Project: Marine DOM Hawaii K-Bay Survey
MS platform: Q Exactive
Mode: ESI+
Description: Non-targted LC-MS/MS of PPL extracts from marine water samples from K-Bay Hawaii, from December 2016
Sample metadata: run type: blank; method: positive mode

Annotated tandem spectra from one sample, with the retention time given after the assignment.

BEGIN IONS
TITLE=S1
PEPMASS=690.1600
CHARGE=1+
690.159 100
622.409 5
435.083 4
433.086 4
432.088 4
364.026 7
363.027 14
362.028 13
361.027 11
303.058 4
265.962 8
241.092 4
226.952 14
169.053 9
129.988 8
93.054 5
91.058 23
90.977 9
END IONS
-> Formula only (level 4): ion C20H41N3O17PS2+; adduct uncertain. RT 12.8 min.
Annotated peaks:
91.058 C4H11S+
93.054 C3H9O3+
226.952 C3H4N2O6PS+
690.159 C20H41N3O17PS2+ (precursor)

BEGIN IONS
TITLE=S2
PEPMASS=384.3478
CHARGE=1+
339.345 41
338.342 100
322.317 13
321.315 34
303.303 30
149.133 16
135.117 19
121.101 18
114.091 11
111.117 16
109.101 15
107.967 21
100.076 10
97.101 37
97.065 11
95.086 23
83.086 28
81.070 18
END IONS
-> Ion C23H46NO3+, likely [M+H]+ of C23H45NO3; structure open. RT 11.5 min.
Chance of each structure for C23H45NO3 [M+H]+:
0.09 23-amino-23-oxotricosanoic acid, NC(=O)CCCCCCCCCCCCCCCCCCCCCC(=O)O
0.05 2-amino-8-oxotricosanoic acid, CCCCCCCCCCCCCCCC(=O)CCCCCC(N)C(=O)O
0.86 something else
Annotated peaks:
81.070 C6H9+
83.086 C6H11+
95.086 C7H11+
97.065 C6H9O+
97.101 C7H13+
100.076 C5H10NO+
109.101 C8H13+
111.117 C8H15+
114.091 C6H12NO+
121.101 C9H13+
135.117 C10H15+
149.133 C11H17+
303.303 C22H39+
321.315 C22H41O+
338.342 C22H44NO+

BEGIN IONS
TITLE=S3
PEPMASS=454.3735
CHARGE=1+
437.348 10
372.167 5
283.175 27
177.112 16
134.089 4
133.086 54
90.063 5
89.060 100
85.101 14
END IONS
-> Ion C23H52NO7+, likely [M+NH4]+ of C23H48O7; structure open. Class: Organooxygen compounds. RT 10.6 min.
Chance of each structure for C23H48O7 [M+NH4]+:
0.13 CCCCCCCCCCCOCCOCCOCCOCCOCCOCCO
0.11 CCCCCCCCCC(C)OCCOCCOCCOCCOCCOCCO (in silico)
0.03 CCCCCCC(CCCC)OCCOCCOCCOCCOCCOCCO
0.03 CCCCCCCCC(CC)OCCOCCOCCOCCOCCOCCO (in silico)
0.70 something else
Annotated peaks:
85.101 C6H13+
89.060 C4H9O2+
133.086 C6H13O3+
177.112 C8H17O4+
283.175 C12H27O7+
437.348 C23H49O7+

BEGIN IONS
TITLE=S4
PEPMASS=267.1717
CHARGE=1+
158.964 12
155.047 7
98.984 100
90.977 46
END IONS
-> Tributyl phosphate, CCCCOP(=O)(OCCCC)OCCCC; C12H27O4P, [M+H]+. No standard was run. Class: Organic phosphoric acids and derivatives. RT 10.3 min.
Chance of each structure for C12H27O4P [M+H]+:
0.92 Tributyl phosphate, CCCCOP(=O)(OCCCC)OCCCC
0.08 something else
Annotated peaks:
98.984 H4O4P+
155.047 C4H12O4P+

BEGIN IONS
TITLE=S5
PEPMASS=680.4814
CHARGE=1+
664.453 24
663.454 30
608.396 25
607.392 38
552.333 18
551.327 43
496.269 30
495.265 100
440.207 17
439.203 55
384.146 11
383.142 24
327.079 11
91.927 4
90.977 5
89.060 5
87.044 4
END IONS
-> Composition C42H67NO4P+; not identified further. Class: Organic phosphoric acids and derivatives. RT 12.9 min.
Annotated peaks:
327.079 C18H16O4P+
383.142 C22H24O4P+
439.203 C26H32O4P+
495.265 C30H40O4P+
551.327 C34H48O4P+
607.392 C38H56O4P+
663.454 C42H64O4P+
664.453 C41H63NO4P+

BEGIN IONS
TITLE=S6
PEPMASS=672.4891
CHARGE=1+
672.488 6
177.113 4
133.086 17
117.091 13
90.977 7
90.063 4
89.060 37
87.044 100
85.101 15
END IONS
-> Ion C33H70NO12+, likely [M+NH4]+ of C33H66O12; structure open. RT 11.0 min.
Chance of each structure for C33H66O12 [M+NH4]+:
0.15 CCCCCCCCCCCCOCCOCCOCCOCCOCCOCCOCCOCCOCCOCCC(=O)O
0.09 CCCCCCCCCCCCOCCOCCOCCOCCOCCOCCOCCOCCOCCOCC(=O)OC
0.07 CCCCCCCCCCCOCCOCCOCCOCCOCCOCCOCCOCCOCCOCCC(=O)OC (in silico)
0.69 something else
Annotated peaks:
85.101 C6H13+
87.044 C4H7O2+
89.060 C4H9O2+
117.091 C6H13O2+
133.086 C6H13O3+
177.113 C8H17O4+
672.488 C33H70NO12+ (precursor)

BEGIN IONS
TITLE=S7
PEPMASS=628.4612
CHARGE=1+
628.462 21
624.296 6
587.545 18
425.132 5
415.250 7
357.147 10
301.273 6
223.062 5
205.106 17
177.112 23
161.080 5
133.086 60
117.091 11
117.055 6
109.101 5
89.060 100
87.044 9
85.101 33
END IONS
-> Ion C31H66NO11+, likely [M+NH4]+ of C31H62O11; structure open. RT 11.1 min.
Chance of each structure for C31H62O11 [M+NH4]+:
0.08 CCCCCCCCCCCCOCCOCCOCCOCCOCCOCCOCCOCCOCCC(=O)O
0.04 CCCCCCCCCCCCOCCOCCOCCOCCOCCOCCOCCOCCOCCOC=O (in silico)
0.88 something else
Annotated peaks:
85.101 C6H13+
87.044 C4H7O2+
89.060 C4H9O2+
109.101 C8H13+
117.055 C5H9O3+
117.091 C6H13O2+
133.086 C6H13O3+
177.112 C8H17O4+
301.273 C18H37O3+
628.462 C31H66NO11+ (precursor)

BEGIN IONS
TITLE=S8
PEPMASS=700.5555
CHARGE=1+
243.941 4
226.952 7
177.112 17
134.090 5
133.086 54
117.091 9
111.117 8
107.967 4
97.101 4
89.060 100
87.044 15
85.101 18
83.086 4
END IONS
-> Ion C36H78NO11+, likely [M+NH4]+ of C36H74O11; structure open. Class: Organooxygen compounds. RT 11.8 min.
Chance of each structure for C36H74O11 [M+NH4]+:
0.50 CCCCCCCCCCCCCCCCOCCOCCOCCOCCOCCOCCOCCOCCOCCOCCO
0.50 something else
Annotated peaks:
83.086 C6H11+
85.101 C6H13+
87.044 C4H7O2+
89.060 C4H9O2+
97.101 C7H13+
111.117 C8H15+
117.091 C6H13O2+
133.086 C6H13O3+
177.112 C8H17O4+
